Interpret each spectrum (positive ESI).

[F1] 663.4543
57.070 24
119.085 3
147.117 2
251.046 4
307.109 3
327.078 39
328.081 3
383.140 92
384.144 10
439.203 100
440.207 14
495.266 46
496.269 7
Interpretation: No confident match or formula. RT = 2.0 min

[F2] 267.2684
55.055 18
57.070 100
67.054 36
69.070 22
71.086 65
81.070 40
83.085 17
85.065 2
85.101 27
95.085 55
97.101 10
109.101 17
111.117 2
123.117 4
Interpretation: The ion is C18H35O+. RT = 2.0 min.
Assigned peaks: 109.101 C8H13+ (C10H22O lost); 97.101 C7H13+ (C11H22O lost); 95.085 C7H11+ (C11H24O lost); 85.101 C6H13+ (C12H22O lost); 83.085 C6H11+ (C12H24O lost); 81.070 C6H9+ (C12H26O lost); 71.086 C5H11+ (C13H24O lost); 69.070 C5H9+ (C13H26O lost); 67.054 C5H7+; 57.070 C4H9+; 55.055 C4H7+

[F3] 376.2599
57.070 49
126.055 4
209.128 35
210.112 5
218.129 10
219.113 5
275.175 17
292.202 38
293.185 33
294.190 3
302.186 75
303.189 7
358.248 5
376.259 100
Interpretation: The ion is C21H34N3O3+. RT = 2.0 min.
Assigned peaks: 376.259 precursor; 358.248 C21H32N3O2+ (H2O lost); 302.186 C17H24N3O2+ (C4H10O lost); 292.202 C16H26N3O2+ (C5H8O lost); 275.175 C16H23N2O2+ (C5H11NO lost); 219.113 C12H15N2O2+ (C9H19NO lost); 218.129 C12H16N3O+ (C9H18O2 lost); 210.112 C11H16NO3+ (C10H18N2 lost); 209.128 C11H17N2O2+ (C10H17NO lost); 126.055 C6H8NO2+; 57.070 C4H9+

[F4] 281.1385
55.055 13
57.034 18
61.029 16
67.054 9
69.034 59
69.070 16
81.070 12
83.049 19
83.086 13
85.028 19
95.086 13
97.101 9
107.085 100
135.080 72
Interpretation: The ion is C15H21O5+. RT = 2.0 min.
Assigned peaks: 135.080 C9H11O+ (C6H10O4 lost); 107.085 C8H11+ (C7H10O5 lost); 97.101 C7H13+ (C8H8O5 lost); 95.086 C7H11+ (C8H10O5 lost); 85.028 C4H5O2+ (C11H16O3 lost); 83.086 C6H11+ (C9H10O5 lost); 83.049 C5H7O+ (C10H14O4 lost); 81.070 C6H9+; 69.070 C5H9+; 69.034 C4H5O+; 67.054 C5H7+; 61.029 C2H5O2+; 57.034 C3H5O+; 55.055 C4H7+
Possible structures for C15H22O6 [M+H-H2O]+ (probability): 27% Cc1ccc(C2OC(CO)C(O)C(C(O)CO)O2)cc1C; 9% Cc1ccc(C2OCC(O)C(C(O)C(O)CO)O2)cc1C; 7% Cc1ccc(C2OCC(O)C(C(O)C(O)CO)O2)c(C)c1; 57% other

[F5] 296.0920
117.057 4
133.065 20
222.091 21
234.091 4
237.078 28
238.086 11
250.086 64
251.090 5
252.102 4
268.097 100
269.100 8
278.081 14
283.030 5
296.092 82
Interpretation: The ion is C17H14NO4+. RT = 2.1 min.
Assigned peaks: 296.092 precursor; 278.081 C17H12NO3+ (H2O lost); 268.097 C16H14NO3+ (CO lost); 252.102 C16H14NO2+ (CO2 lost); 250.086 C16H12NO2+ (CH2O2 lost); 238.086 C15H12NO2+ (C2H2O2 lost); 237.078 C15H11NO2+•; 222.091 C15H12NO+ (C2H2O3 lost); 133.065 C9H9O+ (C8H5NO3 lost)

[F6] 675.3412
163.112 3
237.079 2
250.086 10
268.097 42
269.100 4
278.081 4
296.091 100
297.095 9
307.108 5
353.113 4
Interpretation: Not annotated. RT = 2.1 min

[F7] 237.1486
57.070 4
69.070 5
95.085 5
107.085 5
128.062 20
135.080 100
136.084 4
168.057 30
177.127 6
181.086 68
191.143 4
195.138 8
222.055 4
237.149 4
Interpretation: The ion is C14H21O3+. RT = 2.1 min.
Assigned peaks: 237.149 precursor; 195.138 C12H19O2+ (C2H2O lost); 181.086 C10H13O3+ (C4H8 lost); 177.127 C12H17O+ (C2H4O2 lost); 135.080 C9H11O+ (C5H10O2 lost); 128.062 C10H8+•; 107.085 C8H11+ (C6H10O3 lost); 95.085 C7H11+ (C7H10O3 lost); 69.070 C5H9+ (C9H12O3 lost); 57.070 C4H9+ (C10H12O3 lost)

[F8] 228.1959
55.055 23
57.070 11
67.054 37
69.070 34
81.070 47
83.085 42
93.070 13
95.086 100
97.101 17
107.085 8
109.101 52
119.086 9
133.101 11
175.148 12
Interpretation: The ion is C13H26NO2+. RT = 2.1 min.
Assigned peaks: 175.148 C13H19+ (2 H2O + NH3 lost); 133.101 C10H13+ (C3H13NO2 lost); 119.086 C9H11+ (C4H15NO2 lost); 109.101 C8H13+ (C5H13NO2 lost); 107.085 C8H11+ (C5H15NO2 lost); 97.101 C7H13+ (C6H13NO2 lost); 95.086 C7H11+ (C6H15NO2 lost); 93.070 C7H9+ (C6H17NO2 lost); 83.085 C6H11+ (C7H15NO2 lost); 81.070 C6H9+ (C7H17NO2 lost); 69.070 C5H9+ (C8H17NO2 lost); 67.054 C5H7+ (C8H19NO2 lost); 57.070 C4H9+ (C9H17NO2 lost); 55.055 C4H7+ (C9H19NO2 lost)

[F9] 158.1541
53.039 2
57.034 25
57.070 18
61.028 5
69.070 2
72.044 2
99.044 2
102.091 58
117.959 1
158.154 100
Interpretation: Ion C9H20NO+, likely [M+H]+ of C9H19NO; structure open. RT = 2.1 min.
Assigned peaks: 158.154 precursor; 102.091 C5H12NO+ (C4H8 lost); 72.044 C3H6NO+ (C6H14 lost); 69.070 C5H9+ (C4H11NO lost); 57.070 C4H9+ (C5H11NO lost); 57.034 C3H5O+ (C6H15N lost)

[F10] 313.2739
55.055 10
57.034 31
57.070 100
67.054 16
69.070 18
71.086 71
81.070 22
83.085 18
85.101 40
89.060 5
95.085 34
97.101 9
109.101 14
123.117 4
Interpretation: The ion is C19H37O3+. Class: Glycerolipids. RT = 2.2 min.
Assigned peaks: 123.117 C9H15+ (C10H22O3 lost); 109.101 C8H13+; 97.101 C7H13+; 95.085 C7H11+; 85.101 C6H13+; 83.085 C6H11+; 81.070 C6H9+; 71.086 C5H11+; 69.070 C5H9+; 67.054 C5H7+; 57.070 C4H9+; 57.034 C3H5O+; 55.055 C4H7+

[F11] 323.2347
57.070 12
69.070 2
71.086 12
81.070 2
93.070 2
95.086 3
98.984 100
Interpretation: Ion C16H36O4P+, likely [M+H]+ of C16H35O4P; structure open. RT = 2.2 min.
Assigned peaks: 98.984 H4O4P+; 71.086 C5H11+; 57.070 C4H9+
Possible structures for C16H35O4P [M+H]+ (probability): 30% Bis(2-ethylhexyl) phosphate, CCCCC(CC)COP(=O)(O)OCC(CC)CCCC; 4% dioctyl hydrogen phosphate, CCCCCCCCOP(=O)(O)OCCCCCCCC; 3% bis(6-methylheptyl) hydrogen phosphate, CC(C)CCCCCOP(=O)(O)OCCCCCC(C)C; 63% other

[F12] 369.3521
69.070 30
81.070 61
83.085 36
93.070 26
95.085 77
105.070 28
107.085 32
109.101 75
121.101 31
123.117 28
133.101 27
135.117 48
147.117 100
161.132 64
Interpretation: The ion is C27H45+. Class: Steroids and steroid derivatives. RT = 2.3 min.
Assigned peaks: 161.132 C12H17+; 147.117 C11H15+; 135.117 C10H15+; 133.101 C10H13+; 123.117 C9H15+; 121.101 C9H13+; 109.101 C8H13+; 107.085 C8H11+; 105.070 C8H9+; 95.085 C7H11+; 93.070 C7H9+; 83.085 C6H11+; 81.070 C6H9+; 69.070 C5H9+

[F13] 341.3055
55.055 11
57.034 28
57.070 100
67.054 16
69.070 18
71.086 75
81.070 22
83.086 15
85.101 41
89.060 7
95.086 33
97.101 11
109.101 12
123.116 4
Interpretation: The ion is C21H41O3+. RT = 2.3 min.
Assigned peaks: 123.116 C9H15+; 109.101 C8H13+; 97.101 C7H13+; 95.086 C7H11+; 85.101 C6H13+; 83.086 C6H11+; 81.070 C6H9+; 71.086 C5H11+; 69.070 C5H9+; 67.054 C5H7+; 57.070 C4H9+; 57.034 C3H5O+; 55.055 C4H7+

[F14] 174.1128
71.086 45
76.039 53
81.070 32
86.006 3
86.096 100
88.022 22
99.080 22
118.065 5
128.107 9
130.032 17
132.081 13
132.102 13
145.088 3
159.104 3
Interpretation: Ion C8H16NO3+, likely [M+H]+ of C8H15NO3; structure open. Class: Carboxylic acids and derivatives. RT = 2.3 min.
Assigned peaks: 132.102 C6H14NO2+ (C2H2O lost); 128.107 C7H14NO+ (CH2O2 lost); 99.080 C6H11O+ (C2H5NO2 lost); 86.096 C5H12N+ (C3H4O3 lost); 81.070 C6H9+ (C2H7NO3 lost); 76.039 C2H6NO2+ (C6H10O lost); 71.086 C5H11+ (C3H5NO3 lost)

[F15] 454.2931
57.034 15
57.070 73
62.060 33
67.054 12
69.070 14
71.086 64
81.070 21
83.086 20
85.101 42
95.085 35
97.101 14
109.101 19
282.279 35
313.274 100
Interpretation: Lipid: LPE 16:0 (C21H44NO7P, [M+H]+). The spectrum gives chain length, not branching or attachment site. RT = 2.4 min.
Assigned peaks: 313.274 C19H37O3+ (C2H8NO4P lost); 282.279 C18H36NO+ (C3H9O6P lost); 109.101 C8H13+; 97.101 C7H13+; 95.085 C7H11+; 85.101 C6H13+; 83.086 C6H11+; 81.070 C6H9+; 71.086 C5H11+; 69.070 C5H9+; 67.054 C5H7+; 62.060 C2H8NO+; 57.070 C4H9+; 57.034 C3H5O+

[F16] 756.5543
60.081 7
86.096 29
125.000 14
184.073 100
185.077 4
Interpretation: [M+H]+ of PC 34:3, C42H78NO8P (rule-based lipid annotation). RT = 2.4 min.
Assigned peaks: 184.073 C5H15NO4P+; 125.000 C2H6O4P+; 86.096 C5H12N+; 60.081 C3H10N+

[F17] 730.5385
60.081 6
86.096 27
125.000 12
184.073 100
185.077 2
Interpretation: phosphatidylcholine; PC 32:2; C40H76NO8P; [M+H]+. Only the total of carbons and double bonds is known. RT = 2.4 min.
Assigned peaks: 184.073 C5H15NO4P+; 125.000 C2H6O4P+; 86.096 C5H12N+; 60.081 C3H10N+

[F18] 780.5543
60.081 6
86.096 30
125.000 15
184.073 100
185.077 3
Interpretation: Fragments are those of a phosphatidylcholine. Mass fits PC 36:5, C44H78NO8P, as [M+H]+. RT = 2.4 min.
Assigned peaks: 184.073 C5H15NO4P+; 125.000 C2H6O4P+; 86.096 C5H12N+; 60.081 C3H10N+

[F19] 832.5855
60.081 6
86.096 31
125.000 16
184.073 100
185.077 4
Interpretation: [M+H]+ of PC 40:7, C48H82NO8P (rule-based lipid annotation). Sum composition; the individual chains are not resolved. RT = 2.4 min.
Assigned peaks: 184.073 C5H15NO4P+; 125.000 C2H6O4P+; 86.096 C5H12N+; 60.081 C3H10N+

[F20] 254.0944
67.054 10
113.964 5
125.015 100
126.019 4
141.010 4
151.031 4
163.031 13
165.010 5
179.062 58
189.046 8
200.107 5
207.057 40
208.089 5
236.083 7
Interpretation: The ion is C13H17ClNO2+. RT = 2.6 min.
Assigned peaks: 236.083 C13H15ClNO+ (H2O lost); 208.089 C12H15ClN+ (CH2O2 lost); 207.057 C12H12ClO+ (CH5NO lost); 200.107 C13H14NO+ (H3ClO lost); 189.046 C12H10Cl+ (CH7NO2 lost); 179.062 C11H12Cl+ (C2H5NO2 lost); 165.010 C9H6ClO+ (C4H11NO lost); 163.031 C10H8Cl+ (C3H9NO2 lost); 151.031 C9H8Cl+ (C4H9NO2 lost); 125.015 C7H6Cl+ (C6H11NO2 lost); 67.054 C5H7+ (C8H10ClNO2 lost)

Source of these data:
Species: Mus musculus
Preparation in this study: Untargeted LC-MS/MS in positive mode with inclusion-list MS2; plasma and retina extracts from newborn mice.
Sample: method: positive mode LC-MS/MS
Dataset: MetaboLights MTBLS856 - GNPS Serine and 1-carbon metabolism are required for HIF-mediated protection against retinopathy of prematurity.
